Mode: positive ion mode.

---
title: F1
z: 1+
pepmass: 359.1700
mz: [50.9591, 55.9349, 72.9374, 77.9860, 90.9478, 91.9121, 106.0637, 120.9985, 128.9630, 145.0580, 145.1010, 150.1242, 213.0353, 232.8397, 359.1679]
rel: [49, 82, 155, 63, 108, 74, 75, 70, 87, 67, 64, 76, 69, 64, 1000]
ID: No confident match or formula. RT = 471 s

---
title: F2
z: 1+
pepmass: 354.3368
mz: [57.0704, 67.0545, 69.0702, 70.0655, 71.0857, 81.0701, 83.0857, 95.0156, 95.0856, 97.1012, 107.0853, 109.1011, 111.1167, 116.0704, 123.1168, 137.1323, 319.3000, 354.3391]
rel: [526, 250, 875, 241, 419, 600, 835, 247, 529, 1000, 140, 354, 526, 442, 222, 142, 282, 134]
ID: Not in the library, but it fragments like FA 22:1 amide offset by +15.9949 = +O. Ion C22H44NO2+, neutral C22H43NO2. The scaffold is a hypothesis. RT = 475 s.
Peak formulas, by exact mass: 57.0704: C4H9+; 67.0545: C5H7+; 69.0702: C5H9+; 71.0857: C5H11+; 81.0701: C6H9+; 83.0857: C6H11+; 95.0856: C7H11+; 97.1012: C7H13+; 107.0853: C8H11+; 109.1011: C8H13+; 111.1167: C8H15+; 116.0704: C5H10NO2+; 123.1168: C9H15+; 137.1323: C10H17+; 319.3000: C22H39O+ (H2O + NH3 lost); 354.3391: C22H44NO2+ (precursor)

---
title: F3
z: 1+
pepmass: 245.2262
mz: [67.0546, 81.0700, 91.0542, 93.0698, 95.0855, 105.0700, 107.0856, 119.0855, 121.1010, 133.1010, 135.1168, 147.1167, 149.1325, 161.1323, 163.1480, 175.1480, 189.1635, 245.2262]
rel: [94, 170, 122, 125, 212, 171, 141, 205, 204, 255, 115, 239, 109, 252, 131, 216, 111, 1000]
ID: The ion is C18H29+. RT = 474 s.
Peak formulas, by exact mass: 67.0546: C5H7+; 81.0700: C6H9+; 91.0542: C7H7+; 93.0698: C7H9+; 95.0855: C7H11+; 105.0700: C8H9+; 107.0856: C8H11+; 119.0855: C9H11+; 121.1010: C9H13+; 133.1010: C10H13+; 135.1168: C10H15+; 147.1167: C11H15+ (C7H14 lost); 149.1325: C11H17+ (C7H12 lost); 161.1323: C12H17+ (C6H12 lost); 163.1480: C12H19+ (C6H10 lost); 175.1480: C13H19+ (C5H10 lost); 189.1635: C14H21+ (C4H8 lost); 245.2262: C18H29+ (precursor)

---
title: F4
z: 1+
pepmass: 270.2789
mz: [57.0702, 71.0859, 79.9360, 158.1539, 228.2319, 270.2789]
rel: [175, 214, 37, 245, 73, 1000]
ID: C17H36NO+; most likely C17H35NO as [M+H]+. No structure assigned. RT = 470 s.
Peak formulas, by exact mass: 57.0702: C4H9+; 71.0859: C5H11+; 158.1539: C9H20NO+; 228.2319: C14H30NO+ (C3H6 lost); 270.2789: C17H36NO+ (precursor)
Structure candidates for C17H35NO [M+H]+, most likely first: 28% N,N-bis(2-ethylhexyl)formamide, CCCCC(CC)CN(C=O)CC(CC)CCCC; 6% N,N-dioctylformamide, CCCCCCCCN(C=O)CCCCCCCC; 4% N-octylnonanamide, CCCCCCCCNC(=O)CCCCCCCC; 62% none of these

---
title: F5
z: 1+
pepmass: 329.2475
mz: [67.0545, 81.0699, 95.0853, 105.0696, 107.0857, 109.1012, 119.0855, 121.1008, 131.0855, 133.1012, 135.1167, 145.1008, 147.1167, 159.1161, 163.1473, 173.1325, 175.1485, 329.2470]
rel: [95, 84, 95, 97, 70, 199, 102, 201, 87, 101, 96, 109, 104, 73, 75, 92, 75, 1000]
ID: The ion is C22H33O2+. RT = 464 s.
Peak formulas, by exact mass: 67.0545: C5H7+; 81.0699: C6H9+; 95.0853: C7H11+; 105.0696: C8H9+; 107.0857: C8H11+; 109.1012: C8H13+; 119.0855: C9H11+; 121.1008: C9H13+; 131.0855: C10H11+; 133.1012: C10H13+; 135.1167: C10H15+; 145.1008: C11H13+; 147.1167: C11H15+; 159.1161: C12H15+; 163.1473: C12H19+; 173.1325: C13H17+; 175.1485: C13H19+; 329.2470: C22H33O2+ (precursor)

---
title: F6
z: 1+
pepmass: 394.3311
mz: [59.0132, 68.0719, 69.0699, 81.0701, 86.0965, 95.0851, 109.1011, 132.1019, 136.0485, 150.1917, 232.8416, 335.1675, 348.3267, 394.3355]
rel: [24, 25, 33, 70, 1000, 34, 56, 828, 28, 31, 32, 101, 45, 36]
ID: [M+H]+ of FA 18:2 amide of leucine, C24H43NO3; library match, given at the level the spectrum supports. Compound class: N-acyl amide. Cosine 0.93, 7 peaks. RT = 473 s.
Peak formulas, by exact mass: 81.0701: C6H9+; 86.0965: C5H12N+; 95.0851: C7H11+; 109.1011: C8H13+; 132.1019: C6H14NO2+; 348.3267: C23H42NO+ (CH2O2 lost); 394.3355: C24H44NO3+ (precursor)

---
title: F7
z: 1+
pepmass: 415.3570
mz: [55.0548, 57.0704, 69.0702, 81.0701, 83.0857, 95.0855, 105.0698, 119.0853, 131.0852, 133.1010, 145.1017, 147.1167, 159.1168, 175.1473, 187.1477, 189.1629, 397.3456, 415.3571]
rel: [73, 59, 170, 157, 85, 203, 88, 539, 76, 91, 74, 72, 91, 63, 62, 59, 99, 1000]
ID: The ion is C28H47O2+. RT = 493 s.
Peak formulas, by exact mass: 55.0548: C4H7+; 57.0704: C4H9+; 69.0702: C5H9+; 81.0701: C6H9+; 83.0857: C6H11+; 95.0855: C7H11+; 105.0698: C8H9+; 119.0853: C9H11+; 131.0852: C10H11+; 133.1010: C10H13+; 145.1017: C11H13+; 147.1167: C11H15+; 159.1168: C12H15+; 175.1473: C13H19+; 187.1477: C14H19+; 189.1629: C14H21+; 397.3456: C28H45O+ (H2O lost); 415.3571: C28H47O2+ (precursor)

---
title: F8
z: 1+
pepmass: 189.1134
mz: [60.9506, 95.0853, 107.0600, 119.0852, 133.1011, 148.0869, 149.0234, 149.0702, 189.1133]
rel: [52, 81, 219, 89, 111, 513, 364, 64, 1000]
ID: The ion is C10H13N4+. RT = 480 s.
Peak formulas, by exact mass: 95.0853: C7H11+ (C3H2N4 lost); 107.0600: C6H7N2+ (C4H6N2 lost); 148.0869: C8H10N3+ (C2H3N lost); 189.1133: C10H13N4+ (precursor)

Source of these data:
Sample origin: Homo sapiens
Mass spectrometer: Q Exactive
Time: Visit1
Sampling clock time: 17:20
Method: C18 positive mode Q Exactive
Material: blood plasma
Extract: methanol-water (4:1)
Clinical group: sleep deprivation
Data set: ONR Primary - Human-Plasma
Keywords: GNPS, metabolomics, sleep, humans
